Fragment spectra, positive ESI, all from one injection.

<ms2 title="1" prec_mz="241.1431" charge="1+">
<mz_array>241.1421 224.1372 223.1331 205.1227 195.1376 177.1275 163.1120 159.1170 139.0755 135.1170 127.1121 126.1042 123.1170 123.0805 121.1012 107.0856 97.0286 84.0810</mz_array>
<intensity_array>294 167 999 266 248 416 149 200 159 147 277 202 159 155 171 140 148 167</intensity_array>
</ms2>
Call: Best formula C13H20O4 as [M+H]+; not identified further. Observed at 2.0 min.
Peak assignments: 241.1421 C13H21O4+ precursor | 223.1331 C13H19O3+ (H2O lost) | 205.1227 C13H17O2+ (2 H2O lost) | 195.1376 C12H19O2+ (CH2O2 lost) | 177.1275 C12H17O+ (CH2O2 + H2O lost) | 163.1120 C11H15O+ (C2H6O3 lost) | 159.1170 C12H15+ (CH6O4 lost) | 139.0755 C8H11O2+ (C5H10O2 lost) | 135.1170 C10H15+ (C3H6O4 lost) | 127.1121 C8H15O+ (C5H6O3 lost) | 123.1170 C9H15+ (C4H6O4 lost) | 123.0805 C8H11O+ (C5H10O3 lost) | 107.0856 C8H11+ (C5H10O4 lost) | 97.0286 C5H5O2+ (C8H16O2 lost)

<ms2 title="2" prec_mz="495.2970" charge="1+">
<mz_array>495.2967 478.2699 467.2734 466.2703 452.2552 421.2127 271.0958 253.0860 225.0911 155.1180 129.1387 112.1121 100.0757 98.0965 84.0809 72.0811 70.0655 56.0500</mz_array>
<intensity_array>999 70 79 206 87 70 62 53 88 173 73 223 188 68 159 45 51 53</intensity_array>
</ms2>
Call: Likely formula C28H38N4O4 ([M+H]+, ion C28H39N4O4+). Likely class: Macrolactams. Observed at 2.0 min.
Peak assignments: 495.2967 C28H39N4O4+ precursor | 478.2699 C28H36N3O4+ (NH3 lost) | 466.2703 C27H36N3O4+ (CH3N lost) | 452.2552 C26H34N3O4+ (C2H5N lost) | 421.2127 C25H29N2O4+ (C3H10N2 lost) | 271.0958 C16H15O4+ | 253.0860 C16H13O3+ | 225.0911 C15H13O2+ | 155.1180 C8H15N2O+ | 129.1387 C7H17N2+ | 112.1121 C7H14N+ | 100.0757 C5H10NO+ | 98.0965 C6H12N+ | 84.0809 C5H10N+ | 72.0811 C4H10N+ | 70.0655 C4H8N+ | 56.0500 C3H6N+
Candidates for C28H38N4O4 [M+H]+, with the chance of each: O=C1CC2NCCCNCCCCN(CCCN1)C(=O)CCc1ccc(O)c(c1)Oc1ccc2cc1 (in silico) (18%) | other (82%)

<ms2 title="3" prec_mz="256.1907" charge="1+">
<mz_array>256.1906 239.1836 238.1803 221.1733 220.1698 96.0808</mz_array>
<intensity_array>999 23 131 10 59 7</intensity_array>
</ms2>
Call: Likely formula C14H25NO3 ([M+H]+, ion C14H26NO3+). Observed at 1.8 min.
Peak assignments: 256.1906 C14H26NO3+ precursor | 238.1803 C14H24NO2+ (H2O lost) | 220.1698 C14H22NO+ (2 H2O lost) | 96.0808 C6H10N+ (C8H16O3 lost)

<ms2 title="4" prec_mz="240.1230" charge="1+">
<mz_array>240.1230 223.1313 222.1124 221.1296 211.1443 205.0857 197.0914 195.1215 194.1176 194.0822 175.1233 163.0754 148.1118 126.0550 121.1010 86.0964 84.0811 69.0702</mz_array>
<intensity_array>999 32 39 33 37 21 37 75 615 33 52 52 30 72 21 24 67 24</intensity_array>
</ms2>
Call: Likely formula C12H17NO4 ([M+H]+, ion C12H18NO4+). Likely class: Carboxylic acids and derivatives. Observed at 1.9 min.
Peak assignments: 240.1230 C12H18NO4+ precursor | 222.1124 C12H16NO3+ (H2O lost) | 194.1176 C11H16NO2+ (CH2O2 lost) | 194.0822 C10H12NO3+ (C2H6O lost) | 163.0754 C10H11O2+ (C2H7NO2 lost) | 148.1118 C10H14N+ (C2H4O4 lost) | 126.0550 C6H8NO2+ (C6H10O2 lost) | 84.0811 C5H10N+ (C7H8O4 lost)

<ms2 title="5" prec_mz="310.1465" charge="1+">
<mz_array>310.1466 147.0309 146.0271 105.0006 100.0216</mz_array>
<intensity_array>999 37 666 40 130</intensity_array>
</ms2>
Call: Ion C16H24NO3S+; neutral C16H23NO3S, RDBE 6; structure open. Observed at 1.7 min.
Peak assignments: 310.1466 C16H24NO3S+ precursor | 146.0271 C5H8NO2S+ (C11H16O lost) | 105.0006 C3H5O2S+ | 100.0216 C4H6NS+

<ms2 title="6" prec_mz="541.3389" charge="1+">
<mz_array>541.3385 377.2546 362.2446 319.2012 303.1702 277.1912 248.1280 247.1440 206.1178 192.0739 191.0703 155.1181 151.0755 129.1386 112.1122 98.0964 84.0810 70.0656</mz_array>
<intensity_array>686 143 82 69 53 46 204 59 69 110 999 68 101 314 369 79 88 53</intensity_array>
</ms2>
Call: Likely formula C30H44N4O5 ([M+H]+, ion C30H45N4O5+). Observed at 2.0 min.
Peak assignments: 541.3385 C30H45N4O5+ precursor | 377.2546 C20H33N4O3+ (C10H12O2 lost) | 362.2446 C20H32N3O3+ (C10H13NO2 lost) | 319.2012 C18H27N2O3+ | 303.1702 C17H23N2O3+ | 277.1912 C16H25N2O2+ | 248.1280 C14H18NO3+ | 247.1440 C14H19N2O2+ | 206.1178 C12H16NO2+ | 191.0703 C11H11O3+ | 155.1181 C8H15N2O+ | 151.0755 C9H11O2+ | 129.1386 C7H17N2+ | 112.1122 C7H14N+ | 98.0964 C6H12N+ | 84.0810 C5H10N+ | 70.0656 C4H8N+

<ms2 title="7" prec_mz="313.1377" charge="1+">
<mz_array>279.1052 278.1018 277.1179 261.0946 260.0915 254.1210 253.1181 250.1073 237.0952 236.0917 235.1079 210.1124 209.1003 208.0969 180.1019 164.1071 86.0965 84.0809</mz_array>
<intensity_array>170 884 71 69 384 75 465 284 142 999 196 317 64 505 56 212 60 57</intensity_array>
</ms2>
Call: Composition C14H21N2O6+; not identified further. Likely class: Carboxylic acids and derivatives. Observed at 1.9 min.
Peak assignments: 278.1018 C14H16NO5+ (H2O + NH3 lost) | 277.1179 C14H17N2O4+ (2 H2O lost) | 260.0915 C14H14NO4+ (2 H2O + NH3 lost) | 253.1181 C12H17N2O4+ (C2H4O2 lost) | 250.1073 C13H16NO4+ (CH5NO2 lost) | 236.0917 C12H14NO4+ (C2H7NO2 lost) | 235.1079 C12H15N2O3+ (C2H6O3 lost) | 210.1124 C11H16NO3+ (C3H5NO3 lost) | 208.0969 C11H14NO3+ (C3H7NO3 lost) | 180.1019 C10H14NO2+ (C4H7NO4 lost) | 164.1071 C10H14NO+ (C4H7NO5 lost) | 86.0965 C5H12N+ | 84.0809 C5H10N+

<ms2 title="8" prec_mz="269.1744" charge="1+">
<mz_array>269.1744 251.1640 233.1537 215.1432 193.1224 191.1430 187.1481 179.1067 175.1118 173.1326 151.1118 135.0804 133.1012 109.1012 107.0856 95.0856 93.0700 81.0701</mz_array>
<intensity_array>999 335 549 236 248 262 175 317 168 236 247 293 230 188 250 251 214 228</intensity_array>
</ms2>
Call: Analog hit: Dihydroartemisinin | CC1CCC2C(C)C(O)OC3OC4(C)CCC1C32OO4 | [M+H-H2O]+ | delta +2.0157 | +H2. That gives C15H25O4+. The formula is firmer than the structure. Observed at 1.9 min.
Peak assignments: 269.1744 C15H25O4+ precursor | 251.1640 C15H23O3+ (H2O lost) | 233.1537 C15H21O2+ (2 H2O lost) | 215.1432 C15H19O+ (3 H2O lost) | 193.1224 C12H17O2+ (C3H8O2 lost) | 191.1430 C13H19O+ (C2H6O3 lost) | 187.1481 C14H19+ (CH6O4 lost) | 175.1118 C12H15O+ (C3H10O3 lost) | 173.1326 C13H17+ (C2H8O4 lost) | 151.1118 C10H15O+ (C5H10O3 lost) | 135.0804 C9H11O+ (C6H14O3 lost) | 133.1012 C10H13+ (C5H12O4 lost) | 109.1012 C8H13+ (C7H12O4 lost) | 107.0856 C8H11+ (C7H14O4 lost) | 95.0856 C7H11+ (C8H14O4 lost) | 93.0700 C7H9+ (C8H16O4 lost) | 81.0701 C6H9+ (C9H16O4 lost)

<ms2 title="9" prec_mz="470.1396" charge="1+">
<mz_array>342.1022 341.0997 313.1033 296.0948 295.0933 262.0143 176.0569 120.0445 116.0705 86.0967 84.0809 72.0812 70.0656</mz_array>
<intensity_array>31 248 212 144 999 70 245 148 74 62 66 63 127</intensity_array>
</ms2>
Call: Likely formula C20H19N7O7 ([M+H]+, ion C20H20N7O7+). Likely class: Carboxylic acids and derivatives. Observed at 1.5 min.
Peak assignments: 341.0997 C15H13N6O4+ (C5H7NO3 lost) | 176.0569 C7H6N5O+ | 120.0445 C7H6NO+ | 116.0705 C5H10NO2+ | 86.0967 C5H12N+ | 84.0809 C5H10N+ | 72.0812 C4H10N+ | 70.0656 C4H8N+
Candidates for C20H19N7O7 [M+H]+, with the chance of each: N=c1nc(O)c2nc(CN(C=O)c3ccc(C(=O)NC(CCC(=O)O)C(=O)O)cc3)cnc2[nH]1 (45%) | other (55%)

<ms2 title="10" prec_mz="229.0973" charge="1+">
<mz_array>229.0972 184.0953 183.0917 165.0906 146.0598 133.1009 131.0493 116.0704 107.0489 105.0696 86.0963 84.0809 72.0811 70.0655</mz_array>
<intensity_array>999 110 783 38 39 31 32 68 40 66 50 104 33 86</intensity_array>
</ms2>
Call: Best ion formula, uncertain: C13H13N2O2+. Observed at 1.9 min.
Peak assignments: 229.0972 C13H13N2O2+ precursor | 183.0917 C12H11N2+ (CH2O2 lost) | 146.0598 C9H8NO+ (C4H5NO lost) | 133.1009 C10H13+ (C3N2O2 lost) | 131.0493 C9H7O+ (C4H6N2O lost) | 107.0489 C7H7O+ (C6H6N2O lost) | 105.0696 C8H9+ (C5H4N2O2 lost) | 70.0655 C4H8N+ (C9H5NO2 lost)
Candidates for C13H12N2O2 [M+H]+, with the chance of each: CC1=NC(C(=O)O)Cc2c1[nH]c1ccccc21 (32%) | other (68%)

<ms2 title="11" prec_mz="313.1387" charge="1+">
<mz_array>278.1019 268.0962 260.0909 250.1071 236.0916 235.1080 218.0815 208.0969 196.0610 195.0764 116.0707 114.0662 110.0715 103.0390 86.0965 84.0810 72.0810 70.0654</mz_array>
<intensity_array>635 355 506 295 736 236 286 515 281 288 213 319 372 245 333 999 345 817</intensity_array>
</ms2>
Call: Composition C14H21N2O6+; not identified further. Observed at 1.5 min.
Peak assignments: 278.1019 C14H16NO5+ (H2O + NH3 lost) | 260.0909 C14H14NO4+ (2 H2O + NH3 lost) | 250.1071 C13H16NO4+ (CH5NO2 lost) | 236.0916 C12H14NO4+ (C2H7NO2 lost) | 235.1080 C12H15N2O3+ (C2H6O3 lost) | 218.0815 C12H12NO3+ (C2H9NO3 lost) | 208.0969 C11H14NO3+ (C3H7NO3 lost) | 196.0610 C9H10NO4+ (C5H11NO2 lost) | 195.0764 C9H11N2O3+ (C5H10O3 lost) | 116.0707 C5H10NO2+ (C9H11NO4 lost) | 103.0390 C4H7O3+ | 86.0965 C5H12N+ | 84.0810 C5H10N+ | 72.0810 C4H10N+ | 70.0654 C4H8N+

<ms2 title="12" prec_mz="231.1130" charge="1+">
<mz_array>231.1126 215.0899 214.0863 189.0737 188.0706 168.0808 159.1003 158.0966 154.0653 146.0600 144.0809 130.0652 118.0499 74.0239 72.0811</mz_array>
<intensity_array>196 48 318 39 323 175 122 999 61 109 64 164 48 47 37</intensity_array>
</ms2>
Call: [M+H]+ of Tetrahydroharman-3-carboxylic acid (C13H14N2O2); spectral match. CC1NC(C(=O)O)Cc2c1[nH]c1ccccc21 Stereochemistry is not determined. Belongs to Harmala alkaloids. Observed at 1.7 min.
Peak assignments: 231.1126 C13H15N2O2+ precursor | 214.0863 C13H12NO2+ (NH3 lost) | 188.0706 C11H10NO2+ (C2H5N lost) | 168.0808 C12H10N+ (CH5NO2 lost) | 158.0966 C11H12N+ (C2H3NO2 lost) | 154.0653 C11H8N+ (C2H7NO2 lost) | 146.0600 C9H8NO+ (C4H7NO lost) | 144.0809 C10H10N+ (C3H5NO2 lost) | 130.0652 C9H8N+ indolylmethyl (quinolinium) | 74.0239 C2H4NO2+ (C11H11N lost)

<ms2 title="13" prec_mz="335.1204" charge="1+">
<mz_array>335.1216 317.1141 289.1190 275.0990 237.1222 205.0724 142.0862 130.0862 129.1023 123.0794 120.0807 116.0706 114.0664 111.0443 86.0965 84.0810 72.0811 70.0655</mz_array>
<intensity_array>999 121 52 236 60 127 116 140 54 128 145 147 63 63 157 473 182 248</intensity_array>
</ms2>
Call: Composition C14H20N2NaO6+; not identified further. This ion alone may not settle the call. Observed at 1.5 min.
Peak assignments: 335.1216 C14H20N2NaO6+ precursor | 275.0990 C12H16N2NaO4+ (C2H4O2 lost) | 142.0862 C7H12NO2+ (C7H8NNaO4 lost) | 130.0862 C6H12NO2+ | 129.1023 C6H13N2O+ | 123.0794 C8H11O+ | 120.0807 C8H10N+ | 116.0706 C5H10NO2+ | 111.0443 C6H7O2+ | 86.0965 C5H12N+ | 84.0810 C5H10N+ | 72.0811 C4H10N+ | 70.0655 C4H8N+

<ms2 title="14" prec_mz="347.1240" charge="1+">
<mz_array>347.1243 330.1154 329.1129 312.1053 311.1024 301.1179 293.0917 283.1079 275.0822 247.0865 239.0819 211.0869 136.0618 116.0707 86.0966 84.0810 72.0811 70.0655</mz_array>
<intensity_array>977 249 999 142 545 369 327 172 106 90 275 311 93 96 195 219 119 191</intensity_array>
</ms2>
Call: Best ion formula, uncertain: C17H19N2O6+. Observed at 1.8 min.
Peak assignments: 347.1243 C17H19N2O6+ precursor | 329.1129 C17H17N2O5+ (H2O lost) | 311.1024 C17H15N2O4+ (2 H2O lost) | 301.1179 C16H17N2O4+ (CH2O2 lost) | 293.0917 C17H13N2O3+ (3 H2O lost) | 283.1079 C16H15N2O3+ (CH2O2 + H2O lost) | 275.0822 C17H11N2O2+ (H8O4 lost) | 247.0865 C16H11N2O+ (CH8O5 lost) | 239.0819 C14H11N2O2+ (C3H8O4 lost) | 211.0869 C13H11N2O+ (C4H8O5 lost) | 116.0707 C5H10NO2+ | 86.0966 C5H12N+ | 84.0810 C5H10N+ | 72.0811 C4H10N+ | 70.0655 C4H8N+
Candidates for C17H18N2O6 [M+H]+, with the chance of each: O=C(O)c1cc2c([nH]c3ccccc32)c(C(O)CC(O)C(O)CO)n1 (in silico) (11%) | other (89%)

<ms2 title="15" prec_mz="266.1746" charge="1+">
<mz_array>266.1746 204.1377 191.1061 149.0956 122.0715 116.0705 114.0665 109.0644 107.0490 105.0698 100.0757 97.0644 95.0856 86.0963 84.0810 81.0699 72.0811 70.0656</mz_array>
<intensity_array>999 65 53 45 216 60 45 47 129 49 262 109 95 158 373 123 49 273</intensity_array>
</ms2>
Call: Composition C15H24NO3+; not identified further. Observed at 2.1 min.
Peak assignments: 266.1746 C15H24NO3+ precursor | 204.1377 C13H18NO+ (C2H6O2 lost) | 191.1061 C12H15O2+ (C3H9NO lost) | 149.0956 C10H13O+ (C5H11NO2 lost) | 122.0715 C8H10O+• | 109.0644 C7H9O+ (C8H15NO2 lost) | 107.0490 C7H7O+ (C8H17NO2 lost) | 105.0698 C8H9+ (C7H15NO3 lost) | 97.0644 C6H9O+ (C9H15NO2 lost) | 95.0856 C7H11+ (C8H13NO3 lost) | 81.0699 C6H9+ (C9H15NO3 lost)

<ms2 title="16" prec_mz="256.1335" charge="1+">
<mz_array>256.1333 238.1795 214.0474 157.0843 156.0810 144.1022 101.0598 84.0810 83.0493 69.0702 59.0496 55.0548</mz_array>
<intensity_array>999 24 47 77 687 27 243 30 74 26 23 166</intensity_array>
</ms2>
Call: Likely formula C16H18NO2 ([M]+, ion C16H18NO2+). Likely class: Pyridines and derivatives. Observed at 2.0 min.
Peak assignments: 256.1333 C16H18NO2+ precursor | 156.0810 C11H10N+ (C5H8O2 lost) | 101.0598 C5H9O2+ (C11H9N lost) | 84.0810 C5H10N+ (C11H8O2 lost) | 83.0493 C5H7O+ (C11H11NO lost) | 55.0548 C4H7+
Candidates for C16H18NO2 [M]+, with the chance of each: O=C(O)CCCC[n+]1ccc(-c2ccccc2)cc1 (in silico) (18%) | O=C(O)CCCC[n+]1cccc(-c2ccccc2)c1 (in silico) (3%) | other (79%)

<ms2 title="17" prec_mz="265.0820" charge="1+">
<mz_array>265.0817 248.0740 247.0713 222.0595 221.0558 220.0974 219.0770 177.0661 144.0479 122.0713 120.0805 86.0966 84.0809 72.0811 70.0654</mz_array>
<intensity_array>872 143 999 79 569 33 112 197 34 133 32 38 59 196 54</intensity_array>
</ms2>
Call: Best ion formula, uncertain: C12H13N2O5+. Observed at 1.6 min.
Peak assignments: 265.0817 C12H13N2O5+ precursor | 247.0713 C12H11N2O4+ (H2O lost) | 221.0558 C10H9N2O4+ (C2H4O lost) | 219.0770 C11H11N2O3+ (CH2O2 lost) | 177.0661 C9H9N2O2+ (C3H4O3 lost) | 70.0654 C4H8N+ (C8H5NO5 lost)

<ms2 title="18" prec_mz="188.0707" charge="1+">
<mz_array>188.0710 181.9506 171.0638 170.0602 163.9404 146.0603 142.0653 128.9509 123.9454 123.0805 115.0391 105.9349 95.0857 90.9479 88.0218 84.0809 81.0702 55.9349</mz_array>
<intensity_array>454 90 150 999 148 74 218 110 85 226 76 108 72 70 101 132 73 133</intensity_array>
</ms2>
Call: Composition C11H10NO2+; not identified further. Observed at 1.5 min.
Peak assignments: 188.0710 C11H10NO2+ precursor | 170.0602 C11H8NO+ (H2O lost) | 146.0603 C9H8NO+ (C2H2O lost) | 142.0653 C10H8N+ (CH2O2 lost)

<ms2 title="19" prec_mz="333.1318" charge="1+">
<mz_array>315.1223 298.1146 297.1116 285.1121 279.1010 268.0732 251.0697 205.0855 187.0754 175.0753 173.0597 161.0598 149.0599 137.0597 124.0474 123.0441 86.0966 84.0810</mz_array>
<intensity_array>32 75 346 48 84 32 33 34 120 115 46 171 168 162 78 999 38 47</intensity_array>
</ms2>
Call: Likely formula C18H20O6 ([M+H]+, ion C18H21O6+). Observed at 1.9 min.
Peak assignments: 297.1116 C18H17O4+ (2 H2O lost) | 285.1121 C17H17O4+ (CH4O2 lost) | 279.1010 C18H15O3+ (3 H2O lost) | 187.0754 C12H11O2+ (C6H10O4 lost) | 175.0753 C11H11O2+ (C7H10O4 lost) | 173.0597 C11H9O2+ (C7H12O4 lost) | 161.0598 C10H9O2+ (C8H12O4 lost) | 149.0599 C9H9O2+ (C9H12O4 lost) | 137.0597 C8H9O2+ (C10H12O4 lost) | 123.0441 C7H7O2+

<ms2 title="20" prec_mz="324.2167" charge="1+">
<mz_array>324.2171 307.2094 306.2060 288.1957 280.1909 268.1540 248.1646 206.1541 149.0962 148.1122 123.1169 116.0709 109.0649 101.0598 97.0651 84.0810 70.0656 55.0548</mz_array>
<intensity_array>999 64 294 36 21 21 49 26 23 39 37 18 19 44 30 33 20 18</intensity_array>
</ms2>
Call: Likely formula C18H29NO4 ([M+H]+, ion C18H30NO4+). Observed at 1.7 min.
Peak assignments: 324.2171 C18H30NO4+ precursor | 306.2060 C18H28NO3+ (H2O lost) | 288.1957 C18H26NO2+ (2 H2O lost) | 280.1909 C16H26NO3+ (C2H4O lost) | 268.1540 C14H22NO4+ (C4H8 lost) | 248.1646 C15H22NO2+ (C3H8O2 lost) | 206.1541 C13H20NO+ (C5H10O3 lost) | 149.0962 C10H13O+ (C8H17NO3 lost) | 148.1122 C10H14N+ (C8H16O4 lost) | 123.1169 C9H15+ | 116.0709 C5H10NO2+ | 109.0649 C7H9O+ | 101.0598 C5H9O2+ | 97.0651 C6H9O+ | 84.0810 C5H10N+ | 70.0656 C4H8N+ | 55.0548 C4H7+

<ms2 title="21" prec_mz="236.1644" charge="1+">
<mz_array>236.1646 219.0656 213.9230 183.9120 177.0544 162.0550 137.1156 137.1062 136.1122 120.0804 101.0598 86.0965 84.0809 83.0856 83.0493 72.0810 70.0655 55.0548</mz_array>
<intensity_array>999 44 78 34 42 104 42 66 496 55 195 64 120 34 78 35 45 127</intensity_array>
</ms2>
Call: Composition C14H22NO2+; not identified further. Observed at 1.6 min.
Peak assignments: 236.1646 C14H22NO2+ precursor | 136.1122 C9H14N+ (C5H8O2 lost) | 120.0804 C8H10N+ (C6H12O2 lost) | 101.0598 C5H9O2+ (C9H13N lost) | 86.0965 C5H12N+ (C9H10O2 lost) | 84.0809 C5H10N+ (C9H12O2 lost) | 83.0856 C6H11+ (C8H11NO2 lost) | 83.0493 C5H7O+ (C9H15NO lost) | 72.0810 C4H10N+ (C10H12O2 lost) | 70.0655 C4H8N+ (C10H14O2 lost) | 55.0548 C4H7+ (C10H15NO2 lost)

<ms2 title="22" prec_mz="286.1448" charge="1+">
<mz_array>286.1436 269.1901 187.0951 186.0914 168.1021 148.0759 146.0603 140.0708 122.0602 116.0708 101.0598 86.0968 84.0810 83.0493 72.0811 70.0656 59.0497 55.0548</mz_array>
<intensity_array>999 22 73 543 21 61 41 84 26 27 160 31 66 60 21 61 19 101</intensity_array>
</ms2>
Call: Composition C17H20NO3+; not identified further. Observed at 1.8 min.
Peak assignments: 286.1436 C17H20NO3+ precursor | 186.0914 C12H12NO+ (C5H8O2 lost) | 148.0759 C9H10NO+ (C8H10O2 lost) | 146.0603 C9H8NO+ (C8H12O2 lost) | 140.0708 C7H10NO2+ (C10H10O lost) | 122.0602 C7H8NO+ (C10H12O2 lost) | 116.0708 C5H10NO2+ (C12H10O lost) | 101.0598 C5H9O2+ (C12H11NO lost) | 86.0968 C5H12N+ | 84.0810 C5H10N+ | 83.0493 C5H7O+ | 70.0656 C4H8N+ | 55.0548 C4H7+

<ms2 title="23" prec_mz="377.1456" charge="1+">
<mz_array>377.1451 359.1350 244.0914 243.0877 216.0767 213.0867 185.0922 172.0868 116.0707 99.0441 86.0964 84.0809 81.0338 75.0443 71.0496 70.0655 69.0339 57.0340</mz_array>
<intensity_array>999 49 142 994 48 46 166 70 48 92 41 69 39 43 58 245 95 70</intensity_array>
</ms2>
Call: Tentative: Riboflavin (C17H20N4O6, [M+H]+), Cc1cc2nc3c(=O)[nH]c(=O)nc-3n(CC(O)C(O)C(O)CO)c2cc1C, or a close isomer. Belongs to Pteridines and derivatives. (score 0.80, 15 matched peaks). Observed at 2.0 min.
Peak assignments: 377.1451 C17H21N4O6+ precursor | 359.1350 C17H19N4O5+ (H2O lost) | 216.0767 C11H10N3O2+ (C6H11NO4 lost) | 172.0868 C10H10N3+ | 99.0441 C5H7O2+ | 81.0338 C5H5O+ | 75.0443 C3H7O2+ | 71.0496 C4H7O+ | 69.0339 C4H5O+ | 57.0340 C3H5O+

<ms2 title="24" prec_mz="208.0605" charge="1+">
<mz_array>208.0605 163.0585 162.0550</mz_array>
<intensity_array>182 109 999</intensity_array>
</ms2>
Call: Likely formula C10H9NO4 ([M+H]+, ion C10H10NO4+). Observed at 1.5 min.
Peak assignments: 208.0605 C10H10NO4+ precursor | 162.0550 C9H8NO2+ (CH2O2 lost)

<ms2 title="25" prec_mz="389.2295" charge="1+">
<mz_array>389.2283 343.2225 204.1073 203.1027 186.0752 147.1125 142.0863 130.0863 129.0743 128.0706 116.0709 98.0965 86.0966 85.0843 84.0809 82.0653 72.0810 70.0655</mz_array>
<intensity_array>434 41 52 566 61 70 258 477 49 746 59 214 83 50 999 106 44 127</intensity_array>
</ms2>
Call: Likely formula C18H32N2O7 ([M+H]+, ion C18H33N2O7+). Likely class: Carboxylic acids and derivatives. Observed at 1.6 min.
Peak assignments: 389.2283 C18H33N2O7+ precursor | 343.2225 C17H31N2O5+ (CH2O2 lost) | 203.1027 C8H15N2O4+ (C10H18O3 lost) | 186.0752 C8H12NO4+ | 147.1125 C6H15N2O2+ | 142.0863 C7H12NO2+ | 130.0863 C6H12NO2+ | 128.0706 C6H10NO2+ | 116.0709 C5H10NO2+ | 98.0965 C6H12N+ | 86.0966 C5H12N+ | 84.0809 C5H10N+ | 82.0653 C5H8N+ | 72.0810 C4H10N+ | 70.0655 C4H8N+

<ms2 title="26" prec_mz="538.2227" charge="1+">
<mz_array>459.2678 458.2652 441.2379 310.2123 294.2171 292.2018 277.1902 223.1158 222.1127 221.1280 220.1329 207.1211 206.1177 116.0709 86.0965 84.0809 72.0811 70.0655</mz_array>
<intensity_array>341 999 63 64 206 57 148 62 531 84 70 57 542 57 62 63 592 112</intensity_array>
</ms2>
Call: Likely formula C25H35N3O8S ([M+H]+, ion C25H36N3O8S+). Observed at 2.1 min.
Peak assignments: 458.2652 C25H36N3O5+ (SO3 lost) | 441.2379 C25H33N2O5+ (H3NO3S lost) | 310.2123 C16H28N3O3+ | 294.2171 C16H28N3O2+ | 292.2018 C16H26N3O2+ | 277.1902 C16H25N2O2+ | 222.1127 C12H16NO3+ | 221.1280 C12H17N2O2+ | 220.1329 C13H18NO2+ | 206.1177 C12H16NO2+ | 116.0709 C5H10NO2+ | 86.0965 C5H12N+ | 84.0809 C5H10N+ | 72.0811 C4H10N+ | 70.0655 C4H8N+

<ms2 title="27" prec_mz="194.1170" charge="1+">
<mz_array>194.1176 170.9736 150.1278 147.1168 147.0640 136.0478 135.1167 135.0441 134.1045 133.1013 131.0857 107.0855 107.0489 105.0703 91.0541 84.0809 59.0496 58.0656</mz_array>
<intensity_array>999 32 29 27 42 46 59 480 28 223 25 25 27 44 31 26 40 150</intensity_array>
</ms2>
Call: Composition C11H16NO2+; not identified further. Observed at 2.1 min.
Peak assignments: 194.1176 C11H16NO2+ precursor | 150.1278 C10H16N+ (CO2 lost) | 135.1167 C10H15+ (CHNO2 lost) | 135.0441 C8H7O2+ (C3H9N lost) | 133.1013 C10H13+ (CH3NO2 lost) | 131.0857 C10H11+ (CH5NO2 lost) | 107.0855 C8H11+ (C3H5NO2 lost) | 107.0489 C7H7O+ (C4H9NO lost) | 105.0703 C8H9+ (C3H7NO2 lost) | 91.0541 C7H7+ (C4H9NO2 lost) | 84.0809 C5H10N+ (C6H6O2 lost) | 59.0496 C3H7O+ (C8H9NO lost) | 58.0656 C3H8N+ (C8H8O2 lost)

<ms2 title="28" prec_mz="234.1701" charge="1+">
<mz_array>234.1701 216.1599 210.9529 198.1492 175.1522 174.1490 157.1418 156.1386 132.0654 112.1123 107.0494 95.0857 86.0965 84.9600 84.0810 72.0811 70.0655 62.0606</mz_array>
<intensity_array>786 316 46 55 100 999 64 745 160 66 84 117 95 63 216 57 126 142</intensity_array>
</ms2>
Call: Likely formula C11H23NO4 ([M+H]+, ion C11H24NO4+). Observed at 1.7 min.
Peak assignments: 234.1701 C11H24NO4+ precursor | 216.1599 C11H22NO3+ (H2O lost) | 198.1492 C11H20NO2+ (2 H2O lost) | 174.1490 C9H20NO2+ (C2H4O2 lost) | 156.1386 C9H18NO+ (C2H6O3 lost) | 132.0654 C5H10NO3+ (C6H14O lost) | 112.1123 C7H14N+ (C4H10O4 lost) | 107.0494 C7H7O+ (C4H17NO3 lost) | 95.0857 C7H11+ (C4H13NO4 lost) | 86.0965 C5H12N+ (C6H12O4 lost) | 84.0810 C5H10N+ (C6H14O4 lost) | 72.0811 C4H10N+ (C7H14O4 lost) | 70.0655 C4H8N+ (C7H16O4 lost) | 62.0606 C2H8NO+ (C9H16O3 lost)
Candidates for C11H23NO4 [M+H]+, with the chance of each: CCCCCC(O)C(CC(=O)O)NCCO (in silico) (11%) | other (89%)

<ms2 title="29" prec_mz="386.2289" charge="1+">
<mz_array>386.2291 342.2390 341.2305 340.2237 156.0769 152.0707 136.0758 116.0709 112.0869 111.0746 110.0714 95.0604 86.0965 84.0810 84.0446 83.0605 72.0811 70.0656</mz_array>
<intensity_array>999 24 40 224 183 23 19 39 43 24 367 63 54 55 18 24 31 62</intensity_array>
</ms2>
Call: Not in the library, but it fragments like a known compound (CCCCCC(C)NC(Cc1cnc[nH]1)C(=O)O) offset by +132.0423 = +C5H8O4. So [M+H]+ of C18H31N3O6. The link is tentative. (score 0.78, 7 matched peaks). Observed at 1.5 min.
Peak assignments: 386.2291 C18H32N3O6+ precursor | 342.2390 C17H32N3O4+ (CO2 lost) | 340.2237 C17H30N3O4+ (CH2O2 lost) | 156.0769 C6H10N3O2+ | 112.0869 C5H10N3+ | 110.0714 C5H8N3+ | 95.0604 C5H7N2+ | 83.0605 C4H7N2+

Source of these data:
Organism or sample type: Mus musculus
Acquired on: Q Exactive
Study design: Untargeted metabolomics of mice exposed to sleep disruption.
Preparation in this study: C18 reversed-phase UHPLC with Thermo Q Exactive, positive polarity LC-MS/MS.
Treatment: sleep disruption (group not specified)
Method: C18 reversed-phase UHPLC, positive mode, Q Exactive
Strain: C57BL/6N
Study: ONR MouseStudy
Keywords: Sleep disruption
